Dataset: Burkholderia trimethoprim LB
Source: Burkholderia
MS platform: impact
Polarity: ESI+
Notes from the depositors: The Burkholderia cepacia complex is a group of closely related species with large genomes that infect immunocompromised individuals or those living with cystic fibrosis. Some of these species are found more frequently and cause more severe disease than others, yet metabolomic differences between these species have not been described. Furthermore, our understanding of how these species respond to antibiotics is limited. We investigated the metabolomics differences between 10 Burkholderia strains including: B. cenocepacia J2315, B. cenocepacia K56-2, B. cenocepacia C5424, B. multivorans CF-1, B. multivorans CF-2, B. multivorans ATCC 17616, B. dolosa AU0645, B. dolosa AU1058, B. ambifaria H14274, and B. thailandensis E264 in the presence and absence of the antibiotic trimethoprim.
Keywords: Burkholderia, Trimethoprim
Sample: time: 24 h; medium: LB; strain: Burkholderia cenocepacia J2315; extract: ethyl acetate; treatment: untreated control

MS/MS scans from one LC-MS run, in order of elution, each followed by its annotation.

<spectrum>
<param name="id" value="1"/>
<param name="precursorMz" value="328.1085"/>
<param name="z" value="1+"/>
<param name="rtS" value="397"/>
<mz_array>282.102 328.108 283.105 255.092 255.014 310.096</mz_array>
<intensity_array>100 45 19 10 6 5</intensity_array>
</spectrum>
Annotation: Peaks explained: 310.096 C20H12N3O+, 282.102 C19H12N3+, 255.092 C18H11N2+. Ion C20H14N3O2+, likely [M+H]+ of C20H13N3O2; structure open.
Candidates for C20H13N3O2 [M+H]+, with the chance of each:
  1-(1H-indol-3-yl)-9H-pyrido[3,4-b]indole-3-carboxylic acid, O=C(O)c1cc2c([nH]c3ccccc32)c(-c2c[nH]c3ccccc23)n1 (27%)
  Bisindolylmaleimide, O=C1N=C(O)C(c2c[nH]c3ccccc23)=C1c1c[nH]c2ccccc12 (7%)
  5,8-diphenylpyrido[3,4-d]pyridazine-7-carboxylic acid, O=C(O)c1nc(-c2ccccc2)c2cnncc2c1-c1ccccc1 (5%)
  O=C1NC(O)c2c1c1c3ccccc3[nH]c1c1[nH]c3ccccc3c21 (3%)
  not listed (58%)

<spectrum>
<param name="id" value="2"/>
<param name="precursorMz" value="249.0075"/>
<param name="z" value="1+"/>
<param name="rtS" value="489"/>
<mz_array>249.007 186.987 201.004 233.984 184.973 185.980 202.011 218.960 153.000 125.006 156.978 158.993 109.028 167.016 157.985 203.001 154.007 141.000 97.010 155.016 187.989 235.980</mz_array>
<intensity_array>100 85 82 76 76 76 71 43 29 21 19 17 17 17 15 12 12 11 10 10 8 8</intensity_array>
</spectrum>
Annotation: Fragments: 218.960 C7H7O2S3+, 201.004 C8H9O2S2+, 186.987 C7H7O2S2+, 184.973 C7H5O2S2+, 153.000 C7H5O2S+, 125.006 C6H5OS+. Ion C9H13O2S3+, likely [M+H]+ of C9H12O2S3; structure open.
Candidates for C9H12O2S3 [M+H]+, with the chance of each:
  CSc1cc(O)c(SC)c(SC)c1O (30%)
  CSc1c(O)cc(O)c(SC)c1SC (in silico) (5%)
  CSc1cc(O)c(O)c(SC)c1SC (in silico) (3%)
  not listed (62%)

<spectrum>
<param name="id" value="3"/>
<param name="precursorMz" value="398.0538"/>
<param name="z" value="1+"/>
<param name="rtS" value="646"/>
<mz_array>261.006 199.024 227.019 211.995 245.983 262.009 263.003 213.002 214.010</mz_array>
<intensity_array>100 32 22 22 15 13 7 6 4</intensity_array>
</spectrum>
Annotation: Peaks explained: 261.006 C9H9O7S+, 227.019 C9H7O7+, 199.024 C8H7O6+. Formula C16H15NO9S ([M+H]+), rings plus double bonds: 10. No structure assigned.

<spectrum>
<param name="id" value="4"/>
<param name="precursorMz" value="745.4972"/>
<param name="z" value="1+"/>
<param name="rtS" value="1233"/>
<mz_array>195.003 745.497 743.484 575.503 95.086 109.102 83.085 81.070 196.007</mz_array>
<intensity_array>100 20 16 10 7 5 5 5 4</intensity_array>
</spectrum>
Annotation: Main product ions: 195.003 C3H9NaO6P+, 95.086 C7H11+. [M+Na]+ of C38H75O10P. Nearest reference: PG 32:0; the fit is partial. Only the total of carbons and double bonds is known.
